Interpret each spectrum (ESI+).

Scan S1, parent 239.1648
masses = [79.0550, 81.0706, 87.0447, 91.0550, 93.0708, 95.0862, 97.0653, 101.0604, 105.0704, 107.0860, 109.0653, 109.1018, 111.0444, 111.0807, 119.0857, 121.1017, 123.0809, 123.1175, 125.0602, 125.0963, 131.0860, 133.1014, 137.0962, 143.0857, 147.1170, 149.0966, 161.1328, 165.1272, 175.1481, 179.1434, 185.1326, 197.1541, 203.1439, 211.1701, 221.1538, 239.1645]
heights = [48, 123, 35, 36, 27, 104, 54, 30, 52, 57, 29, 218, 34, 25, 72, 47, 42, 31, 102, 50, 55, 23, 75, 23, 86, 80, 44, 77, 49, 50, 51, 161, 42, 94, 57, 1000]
assignment = ["C6H7+ loss of C8H16O3", "C6H9+ loss of C8H14O3", "C4H7O2+ loss of C10H16O", "C7H7+ loss of C7H16O3", "C7H9+ loss of C7H14O3", "C7H11+ loss of C7H12O3", "C6H9O+ loss of C8H14O2", "C5H9O2+ loss of C9H14O", "C8H9+ loss of C6H14O3", "C8H11+ loss of C6H12O3", "C7H9O+ loss of C7H14O2", "C8H13+ loss of C6H10O3", "C6H7O2+ loss of C8H16O", "C7H11O+ loss of C7H12O2", "C9H11+ loss of C5H12O3", "C9H13+ loss of C5H10O3", "C8H11O+ loss of C6H12O2", "C9H15+ loss of C5H8O3", "C7H9O2+ loss of C7H14O", "C8H13O+ loss of C6H10O2", "C10H11+ loss of C4H12O3", "C10H13+ loss of C4H10O3", "C9H13O+ loss of C5H10O2", "C11H11+ loss of C3H12O3", "C11H15+ loss of C3H8O3", "C10H13O+ loss of C4H10O2", "C12H17+ loss of C2H6O3", "C11H17O+ loss of C3H6O2", "C13H19+ loss of CH2O2 + H2O", "C12H19O+ loss of C2H4O2", "C14H17+ loss of 3 H2O", "C12H21O2+ loss of C2H2O", "C14H19O+ loss of 2 H2O", "C13H23O2+ loss of CO", "C14H21O2+ loss of H2O", "C14H23O3+ precursor"]
-> The ion is C14H23O3+. Observed at 4.4 min.

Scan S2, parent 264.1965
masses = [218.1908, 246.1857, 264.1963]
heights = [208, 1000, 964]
assignment = ["C15H24N+ loss of CH2O2", "C16H24NO+ loss of H2O", "C16H26NO2+ precursor"]
-> C16H26NO2+; most likely C16H25NO2 as [M+H]+. No structure assigned. Observed at 4.0 min.

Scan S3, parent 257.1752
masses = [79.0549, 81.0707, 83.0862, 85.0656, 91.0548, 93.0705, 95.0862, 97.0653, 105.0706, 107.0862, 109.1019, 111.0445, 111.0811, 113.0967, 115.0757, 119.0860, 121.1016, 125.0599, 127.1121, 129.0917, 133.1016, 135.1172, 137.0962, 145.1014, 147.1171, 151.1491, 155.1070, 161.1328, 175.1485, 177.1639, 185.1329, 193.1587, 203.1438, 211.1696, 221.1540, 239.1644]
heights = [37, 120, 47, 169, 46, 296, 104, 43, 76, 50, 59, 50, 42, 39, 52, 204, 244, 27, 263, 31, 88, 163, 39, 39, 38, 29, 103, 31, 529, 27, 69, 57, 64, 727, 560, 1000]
assignment = ["", "C6H9+ loss of C8H16O4", "C6H11+ loss of C8H14O4", "C5H9O+ loss of C9H16O3", "C7H7+ loss of C7H18O4", "C7H9+ loss of C7H16O4", "C7H11+ loss of C7H14O4", "C6H9O+ loss of C8H16O3", "C8H9+ loss of C6H16O4", "C8H11+ loss of C6H14O4", "C8H13+ loss of C6H12O4", "C6H7O2+ loss of C8H18O2", "C7H11O+ loss of C7H14O3", "", "C6H11O2+ loss of C8H14O2", "C9H11+ loss of C5H14O4", "C9H13+ loss of C5H12O4", "", "C8H15O+ loss of C6H10O3", "", "C10H13+ loss of C4H12O4", "C10H15+ loss of C4H10O4", "", "", "", "", "C9H15O2+ loss of C5H10O2", "", "C13H19+ loss of CH6O4", "", "C14H17+ loss of H8O4", "C13H21O+ loss of CH2O2 + H2O", "C14H19O+ loss of 3 H2O", "C13H23O2+ loss of CH2O2", "C14H21O2+ loss of 2 H2O", "C14H23O3+ loss of H2O"]
-> The ion is C14H25O4+. Observed at 4.5 min.

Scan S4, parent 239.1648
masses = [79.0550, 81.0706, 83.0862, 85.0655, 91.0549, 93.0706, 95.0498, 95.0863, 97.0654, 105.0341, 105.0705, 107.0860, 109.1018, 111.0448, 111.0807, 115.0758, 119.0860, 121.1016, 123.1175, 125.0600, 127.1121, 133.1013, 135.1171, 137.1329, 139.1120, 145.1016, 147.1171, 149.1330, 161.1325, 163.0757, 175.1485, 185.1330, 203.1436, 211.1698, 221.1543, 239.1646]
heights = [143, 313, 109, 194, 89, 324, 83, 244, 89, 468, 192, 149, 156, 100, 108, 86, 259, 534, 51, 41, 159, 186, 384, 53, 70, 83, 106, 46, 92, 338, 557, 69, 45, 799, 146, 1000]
assignment = ["C6H7+ loss of C8H16O3", "C6H9+ loss of C8H14O3", "C6H11+ loss of C8H12O3", "C5H9O+ loss of C9H14O2", "C7H7+ loss of C7H16O3", "C7H9+ loss of C7H14O3", "C6H7O+ loss of C8H16O2", "C7H11+ loss of C7H12O3", "C6H9O+ loss of C8H14O2", "C7H5O+ loss of C7H18O2", "C8H9+ loss of C6H14O3", "C8H11+ loss of C6H12O3", "C8H13+ loss of C6H10O3", "C6H7O2+ loss of C8H16O", "C7H11O+ loss of C7H12O2", "C6H11O2+ loss of C8H12O", "C9H11+ loss of C5H12O3", "C9H13+ loss of C5H10O3", "C9H15+ loss of C5H8O3", "C7H9O2+ loss of C7H14O", "C8H15O+ loss of C6H8O2", "C10H13+ loss of C4H10O3", "C10H15+ loss of C4H8O3", "C10H17+ loss of C4H6O3", "C9H15O+ loss of C5H8O2", "C11H13+ loss of C3H10O3", "C11H15+ loss of C3H8O3", "C11H17+ loss of C3H6O3", "C12H17+ loss of C2H6O3", "", "C13H19+ loss of CH2O2 + H2O", "C14H17+ loss of 3 H2O", "C14H19O+ loss of 2 H2O", "C13H23O2+ loss of CO", "C14H21O2+ loss of H2O", "C14H23O3+ precursor"]
-> The ion is C14H23O3+. Observed at 4.5 min.

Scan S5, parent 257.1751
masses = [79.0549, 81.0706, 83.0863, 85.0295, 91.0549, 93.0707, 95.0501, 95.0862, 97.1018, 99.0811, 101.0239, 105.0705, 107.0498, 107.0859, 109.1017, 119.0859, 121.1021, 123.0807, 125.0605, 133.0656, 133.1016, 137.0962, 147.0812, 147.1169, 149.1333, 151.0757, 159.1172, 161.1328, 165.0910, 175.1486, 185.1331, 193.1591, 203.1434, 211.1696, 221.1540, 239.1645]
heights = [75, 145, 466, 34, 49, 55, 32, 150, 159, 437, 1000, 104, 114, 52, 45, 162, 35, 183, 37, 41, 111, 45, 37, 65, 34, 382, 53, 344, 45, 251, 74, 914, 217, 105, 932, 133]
assignment = ["C6H7+ loss of C8H18O4", "C6H9+ loss of C8H16O4", "C6H11+ loss of C8H14O4", "", "C7H7+ loss of C7H18O4", "C7H9+ loss of C7H16O4", "", "C7H11+ loss of C7H14O4", "C7H13+ loss of C7H12O4", "C6H11O+ loss of C8H14O3", "C4H5O3+ loss of C10H20O", "C8H9+ loss of C6H16O4", "C7H7O+ loss of C7H18O3", "C8H11+ loss of C6H14O4", "C8H13+ loss of C6H12O4", "C9H11+ loss of C5H14O4", "", "C8H11O+ loss of C6H14O3", "", "C9H9O+ loss of C5H16O3", "C10H13+ loss of C4H12O4", "C9H13O+ loss of C5H12O3", "", "C11H15+ loss of C3H10O4", "", "", "C12H15+ loss of C2H10O4", "C12H17+ loss of C2H8O4", "", "C13H19+ loss of CH6O4", "C14H17+ loss of H8O4", "C13H21O+ loss of CH2O2 + H2O", "C14H19O+ loss of 3 H2O", "C13H23O2+ loss of CH2O2", "C14H21O2+ loss of 2 H2O", "C14H23O3+ loss of H2O"]
-> The ion is C14H25O4+. Likely class: Fatty Acyls. Observed at 4.7 min.

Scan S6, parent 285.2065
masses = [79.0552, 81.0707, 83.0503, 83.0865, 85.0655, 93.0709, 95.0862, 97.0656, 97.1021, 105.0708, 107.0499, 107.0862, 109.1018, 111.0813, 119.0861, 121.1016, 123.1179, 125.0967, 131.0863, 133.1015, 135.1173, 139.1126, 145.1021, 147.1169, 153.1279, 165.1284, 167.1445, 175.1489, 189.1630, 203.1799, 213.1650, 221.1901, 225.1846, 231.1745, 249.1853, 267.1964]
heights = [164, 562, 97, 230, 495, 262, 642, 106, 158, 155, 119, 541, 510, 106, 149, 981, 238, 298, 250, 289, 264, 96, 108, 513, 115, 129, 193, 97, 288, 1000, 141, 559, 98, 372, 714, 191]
assignment = ["C6H7+", "C6H9+", "C5H7O+", "C6H11+", "C5H9O+", "C7H9+ loss of C9H20O4", "C7H11+ loss of C9H18O4", "C6H9O+ loss of C10H20O3", "C7H13+ loss of C9H16O4", "C8H9+ loss of C8H20O4", "C7H7O+ loss of C9H22O3", "C8H11+ loss of C8H18O4", "C8H13+ loss of C8H16O4", "C7H11O+ loss of C9H18O3", "C9H11+ loss of C7H18O4", "C9H13+ loss of C7H16O4", "C9H15+ loss of C7H14O4", "C8H13O+ loss of C8H16O3", "C10H11+ loss of C6H18O4", "C10H13+ loss of C6H16O4", "C10H15+ loss of C6H14O4", "C9H15O+ loss of C7H14O3", "C11H13+ loss of C5H16O4", "C11H15+ loss of C5H14O4", "C10H17O+ loss of C6H12O3", "C11H17O+ loss of C5H12O3", "C11H19O+ loss of C5H10O3", "C13H19+ loss of C3H10O4", "", "C15H23+ loss of CH6O4", "C16H21+ loss of H8O4", "C15H25O+ loss of CH2O2 + H2O", "", "C16H23O+ loss of 3 H2O", "C16H25O2+ loss of 2 H2O", "C16H27O3+ loss of H2O"]
-> The ion is C16H29O4+. Observed at 4.8 min.

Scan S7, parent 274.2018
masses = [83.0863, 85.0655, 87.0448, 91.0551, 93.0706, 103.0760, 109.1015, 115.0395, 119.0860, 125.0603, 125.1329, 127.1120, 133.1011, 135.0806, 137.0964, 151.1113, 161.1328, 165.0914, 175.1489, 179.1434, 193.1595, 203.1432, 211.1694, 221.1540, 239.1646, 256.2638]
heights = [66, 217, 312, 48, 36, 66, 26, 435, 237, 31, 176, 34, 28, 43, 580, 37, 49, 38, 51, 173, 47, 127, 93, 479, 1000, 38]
assignment = ["C6H11+ loss of C8H17NO4", "C5H9O+ loss of C9H19NO3", "C4H7O2+ loss of C10H21NO2", "C7H7+ loss of C7H21NO4", "", "C5H11O2+ loss of C9H17NO2", "", "C5H7O3+ loss of C9H21NO", "C9H11+ loss of C5H17NO4", "", "C9H17+ loss of C5H11NO4", "", "", "C9H11O+ loss of C5H17NO3", "C9H13O+ loss of C5H15NO3", "", "C12H17+ loss of C2H11NO4", "", "C13H19+ loss of CH9NO4", "C12H19O+ loss of C2H9NO3", "C13H21O+ loss of CH7NO3", "C14H19O+ loss of H9NO3", "C13H23O2+ loss of CH5NO2", "C14H21O2+ loss of 2 H2O + NH3", "C14H23O3+ loss of H2O + NH3", ""]
-> The ion is C14H28NO4+. Observed at 4.5 min.

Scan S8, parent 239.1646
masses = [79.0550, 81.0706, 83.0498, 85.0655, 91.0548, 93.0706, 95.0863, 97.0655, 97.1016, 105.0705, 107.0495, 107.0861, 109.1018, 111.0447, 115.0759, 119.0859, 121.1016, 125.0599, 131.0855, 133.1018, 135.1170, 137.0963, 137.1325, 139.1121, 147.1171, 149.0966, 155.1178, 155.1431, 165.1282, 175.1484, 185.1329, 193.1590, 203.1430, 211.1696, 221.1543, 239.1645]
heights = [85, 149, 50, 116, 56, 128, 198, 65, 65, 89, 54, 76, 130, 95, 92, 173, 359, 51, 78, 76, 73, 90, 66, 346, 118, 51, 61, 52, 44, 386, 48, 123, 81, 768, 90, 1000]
assignment = ["C6H7+ loss of C8H16O3", "C6H9+ loss of C8H14O3", "C5H7O+ loss of C9H16O2", "C5H9O+ loss of C9H14O2", "C7H7+ loss of C7H16O3", "C7H9+ loss of C7H14O3", "C7H11+ loss of C7H12O3", "C6H9O+ loss of C8H14O2", "C7H13+ loss of C7H10O3", "C8H9+ loss of C6H14O3", "C7H7O+ loss of C7H16O2", "C8H11+ loss of C6H12O3", "C8H13+ loss of C6H10O3", "C6H7O2+ loss of C8H16O", "C6H11O2+ loss of C8H12O", "C9H11+ loss of C5H12O3", "C9H13+ loss of C5H10O3", "C7H9O2+ loss of C7H14O", "C10H11+ loss of C4H12O3", "C10H13+ loss of C4H10O3", "C10H15+ loss of C4H8O3", "C9H13O+ loss of C5H10O2", "C10H17+ loss of C4H6O3", "C9H15O+ loss of C5H8O2", "C11H15+ loss of C3H8O3", "C10H13O+ loss of C4H10O2", "", "C10H19O+ loss of C4H4O2", "C11H17O+ loss of C3H6O2", "C13H19+ loss of CH2O2 + H2O", "C14H17+ loss of 3 H2O", "C13H21O+ loss of CH2O2", "C14H19O+ loss of 2 H2O", "C13H23O2+ loss of CO", "C14H21O2+ loss of H2O", "C14H23O3+ precursor"]
-> The ion is C14H23O3+. Observed at 4.6 min.

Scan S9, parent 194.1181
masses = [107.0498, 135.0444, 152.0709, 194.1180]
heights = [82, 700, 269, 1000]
assignment = ["C7H7O+ loss of C4H9NO", "C8H7O2+ loss of C3H9N", "C8H10NO2+ loss of C3H6", "C11H16NO2+ precursor"]
-> The ion is C11H16NO2+. Observed at 2.6 min.
Possible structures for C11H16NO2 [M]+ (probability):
- 0.30 (4-carboxyphenyl)methyl-trimethylazanium, C[N+](C)(C)Cc1ccc(C(=O)O)cc1
- 0.70 none of these

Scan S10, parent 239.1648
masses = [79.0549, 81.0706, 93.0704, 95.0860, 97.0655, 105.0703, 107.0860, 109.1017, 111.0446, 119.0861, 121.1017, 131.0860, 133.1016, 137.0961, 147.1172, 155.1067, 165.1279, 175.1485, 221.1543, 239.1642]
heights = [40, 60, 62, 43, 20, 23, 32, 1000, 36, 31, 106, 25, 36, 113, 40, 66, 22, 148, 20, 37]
assignment = ["C6H7+ loss of C8H16O3", "C6H9+ loss of C8H14O3", "C7H9+ loss of C7H14O3", "C7H11+ loss of C7H12O3", "", "C8H9+ loss of C6H14O3", "C8H11+ loss of C6H12O3", "C8H13+ loss of C6H10O3", "C6H7O2+ loss of C8H16O", "C9H11+ loss of C5H12O3", "C9H13+ loss of C5H10O3", "C10H11+ loss of C4H12O3", "C10H13+ loss of C4H10O3", "C9H13O+ loss of C5H10O2", "C11H15+ loss of C3H8O3", "C9H15O2+ loss of C5H8O", "C11H17O+ loss of C3H6O2", "C13H19+ loss of CH2O2 + H2O", "C14H21O2+ loss of H2O", "C14H23O3+ precursor"]
-> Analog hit: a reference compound | CC(=O)CCCCC(=O)CCCCC(=O)O | [M+H-H2O]+ | delta +28.0313 | +C2H4. Ion formula C14H23O3+. Likely change: C2H4 more (chain two carbons longer, or two methyls). The link is tentative. Observed at 4.3 min.

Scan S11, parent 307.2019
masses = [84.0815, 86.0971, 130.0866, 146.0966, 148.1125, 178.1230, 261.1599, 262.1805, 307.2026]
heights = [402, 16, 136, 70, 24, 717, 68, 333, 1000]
assignment = ["C5H10N+", "", "C6H12NO2+ loss of C11H15NO", "C10H12N+ loss of C7H15NO3", "", "C11H16NO+ loss of C6H11NO2", "C15H21N2O2+ loss of C2H6O", "C16H24NO2+ loss of CH3NO", "C17H27N2O3+ precursor"]
-> Best ion formula, uncertain: C17H27N2O3+. Observed at 2.6 min.

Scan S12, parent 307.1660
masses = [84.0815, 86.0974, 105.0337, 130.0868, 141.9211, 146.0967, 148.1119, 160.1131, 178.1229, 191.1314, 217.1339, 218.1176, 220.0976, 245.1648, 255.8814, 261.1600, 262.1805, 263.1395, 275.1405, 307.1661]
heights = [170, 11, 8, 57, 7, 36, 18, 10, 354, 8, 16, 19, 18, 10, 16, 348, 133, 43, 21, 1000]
assignment = ["C5H10N+", "", "", "C6H12NO2+ loss of C10H11NO2", "", "C10H12N+ loss of C6H11NO4", "C10H14N+ loss of C6H9NO4", "", "C11H16NO+ loss of C5H7NO3", "", "C13H17N2O+ loss of C3H6O3", "C13H16NO2+ loss of C3H7NO2", "C12H14NO3+ loss of C4H9NO", "", "", "C15H21N2O2+ loss of CH2O2", "", "C14H19N2O3+ loss of C2H4O", "C15H19N2O3+ loss of CH4O", "C16H23N2O4+ precursor"]
-> C16H23N2O4+; most likely C16H22N2O4 as [M+H]+. No structure assigned. Observed at 2.6 min.

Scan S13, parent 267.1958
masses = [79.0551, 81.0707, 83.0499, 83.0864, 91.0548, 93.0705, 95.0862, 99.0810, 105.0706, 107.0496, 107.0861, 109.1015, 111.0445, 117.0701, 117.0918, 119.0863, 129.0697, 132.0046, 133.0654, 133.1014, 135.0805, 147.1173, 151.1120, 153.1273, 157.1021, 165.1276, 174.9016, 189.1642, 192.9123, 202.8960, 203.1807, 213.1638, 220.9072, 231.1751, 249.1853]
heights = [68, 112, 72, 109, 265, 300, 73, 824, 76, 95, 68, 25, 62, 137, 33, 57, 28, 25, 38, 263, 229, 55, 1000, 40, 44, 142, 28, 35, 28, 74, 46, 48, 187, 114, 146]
assignment = ["C6H7+ loss of C10H20O3", "C6H9+ loss of C10H18O3", "C5H7O+ loss of C11H20O2", "C6H11+ loss of C10H16O3", "C7H7+ loss of C9H20O3", "C7H9+ loss of C9H18O3", "C7H11+ loss of C9H16O3", "C6H11O+ loss of C10H16O2", "C8H9+ loss of C8H18O3", "C7H7O+ loss of C9H20O2", "C8H11+ loss of C8H16O3", "", "C6H7O2+ loss of C10H20O", "C9H9+ loss of C7H18O3", "", "C9H11+ loss of C7H16O3", "", "", "", "C10H13+ loss of C6H14O3", "C9H11O+ loss of C7H16O2", "C11H15+ loss of C5H12O3", "C10H15O+ loss of C6H12O2", "", "", "C11H17O+ loss of C5H10O2", "", "", "", "", "C15H23+ loss of CH2O2 + H2O", "C16H21+ loss of 3 H2O", "", "C16H23O+ loss of 2 H2O", "C16H25O2+ loss of H2O"]
-> The ion is C16H27O3+. Observed at 4.7 min.

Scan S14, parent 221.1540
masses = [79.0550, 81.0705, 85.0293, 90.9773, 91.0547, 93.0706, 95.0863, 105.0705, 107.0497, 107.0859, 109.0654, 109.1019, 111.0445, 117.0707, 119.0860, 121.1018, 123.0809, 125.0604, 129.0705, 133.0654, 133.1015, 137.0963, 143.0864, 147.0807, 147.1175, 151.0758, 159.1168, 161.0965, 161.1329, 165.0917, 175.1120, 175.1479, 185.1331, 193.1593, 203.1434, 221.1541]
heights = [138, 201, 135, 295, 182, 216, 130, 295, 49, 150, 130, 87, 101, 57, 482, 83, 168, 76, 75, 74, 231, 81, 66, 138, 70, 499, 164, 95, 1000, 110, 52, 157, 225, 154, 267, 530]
assignment = ["C6H7+ loss of C8H14O2", "C6H9+ loss of C8H12O2", "C4H5O2+ loss of C10H16", "", "C7H7+ loss of C7H14O2", "C7H9+ loss of C7H12O2", "C7H11+ loss of C7H10O2", "C8H9+ loss of C6H12O2", "C7H7O+ loss of C7H14O", "C8H11+ loss of C6H10O2", "C7H9O+ loss of C7H12O", "C8H13+ loss of C6H8O2", "C6H7O2+ loss of C8H14", "C9H9+ loss of C5H12O2", "C9H11+ loss of C5H10O2", "C9H13+ loss of C5H8O2", "C8H11O+ loss of C6H10O", "C7H9O2+ loss of C7H12", "", "C9H9O+ loss of C5H12O", "C10H13+ loss of C4H8O2", "C9H13O+ loss of C5H8O", "C11H11+ loss of C3H10O2", "C10H11O+ loss of C4H10O", "C11H15+ loss of C3H6O2", "C9H11O2+ loss of C5H10", "C12H15+ loss of C2H6O2", "C11H13O+ loss of C3H8O", "C12H17+ loss of C2H4O2", "C10H13O2+ loss of C4H8", "C12H15O+ loss of C2H6O", "", "C14H17+ loss of 2 H2O", "C13H21O+ loss of CO", "C14H19O+ loss of H2O", "C14H21O2+ precursor"]
-> The ion is C14H21O2+. Observed at 4.7 min.

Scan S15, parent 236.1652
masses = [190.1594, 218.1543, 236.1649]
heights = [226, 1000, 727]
assignment = ["C13H20N+ loss of CH2O2", "C14H20NO+ loss of H2O", "C14H22NO2+ precursor"]
-> C14H22NO2+; most likely C14H21NO2 as [M+H]+. No structure assigned. Likely class: Pyridines and derivatives. Observed at 3.4 min.

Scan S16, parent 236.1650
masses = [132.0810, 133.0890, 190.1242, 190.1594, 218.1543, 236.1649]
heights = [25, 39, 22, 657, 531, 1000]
assignment = ["", "", "", "C13H20N+ loss of CH2O2", "C14H20NO+ loss of H2O", "C14H22NO2+ precursor"]
-> C14H22NO2+; most likely C14H21NO2 as [M+H]+. No structure assigned. Likely class: Pyridines and derivatives. Observed at 3.1 min.

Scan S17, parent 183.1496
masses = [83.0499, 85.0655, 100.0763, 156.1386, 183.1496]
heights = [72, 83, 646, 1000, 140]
assignment = ["C5H7O+ loss of C5H12N2", "C5H9O+ loss of C5H10N2", "C5H10NO+ loss of C5H9N", "C9H18NO+ loss of HCN", "C10H19N2O+ precursor"]
-> C10H19N2O+; most likely C10H18N2O as [M+H]+. No structure assigned. Observed at 4.0 min.

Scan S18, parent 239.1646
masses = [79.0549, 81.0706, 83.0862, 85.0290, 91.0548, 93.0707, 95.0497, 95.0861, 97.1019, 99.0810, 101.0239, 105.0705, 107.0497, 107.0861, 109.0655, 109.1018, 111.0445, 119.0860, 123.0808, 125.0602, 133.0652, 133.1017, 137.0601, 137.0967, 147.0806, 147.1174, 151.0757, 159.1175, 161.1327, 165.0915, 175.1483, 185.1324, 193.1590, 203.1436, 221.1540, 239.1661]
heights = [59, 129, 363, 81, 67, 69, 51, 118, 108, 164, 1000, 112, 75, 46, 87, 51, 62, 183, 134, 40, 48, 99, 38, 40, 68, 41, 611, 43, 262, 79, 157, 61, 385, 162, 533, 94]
assignment = ["C6H7+ loss of C8H16O3", "C6H9+ loss of C8H14O3", "C6H11+ loss of C8H12O3", "C4H5O2+ loss of C10H18O", "C7H7+ loss of C7H16O3", "C7H9+ loss of C7H14O3", "C6H7O+ loss of C8H16O2", "C7H11+ loss of C7H12O3", "C7H13+ loss of C7H10O3", "C6H11O+ loss of C8H12O2", "C4H5O3+ loss of C10H18", "C8H9+ loss of C6H14O3", "C7H7O+ loss of C7H16O2", "C8H11+ loss of C6H12O3", "C7H9O+ loss of C7H14O2", "C8H13+ loss of C6H10O3", "C6H7O2+ loss of C8H16O", "C9H11+ loss of C5H12O3", "C8H11O+ loss of C6H12O2", "C7H9O2+ loss of C7H14O", "", "C10H13+ loss of C4H10O3", "", "C9H13O+ loss of C5H10O2", "", "C11H15+ loss of C3H8O3", "C9H11O2+ loss of C5H12O", "C12H15+ loss of C2H8O3", "C12H17+ loss of C2H6O3", "C10H13O2+ loss of C4H10O", "C13H19+ loss of CH2O2 + H2O", "C14H17+ loss of 3 H2O", "C13H21O+ loss of CH2O2", "C14H19O+ loss of 2 H2O", "C14H21O2+ loss of H2O", "C14H23O3+ precursor"]
-> The ion is C14H23O3+. Observed at 4.8 min.

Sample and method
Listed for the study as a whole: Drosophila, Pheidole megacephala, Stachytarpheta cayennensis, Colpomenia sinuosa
Mass spectrometer: Q Exactive
Latitude and longitude as deposited: 21.64 N, 158.06 W
Extract: methanol-water (4:1)
Method: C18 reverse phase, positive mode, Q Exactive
Material: insect
Data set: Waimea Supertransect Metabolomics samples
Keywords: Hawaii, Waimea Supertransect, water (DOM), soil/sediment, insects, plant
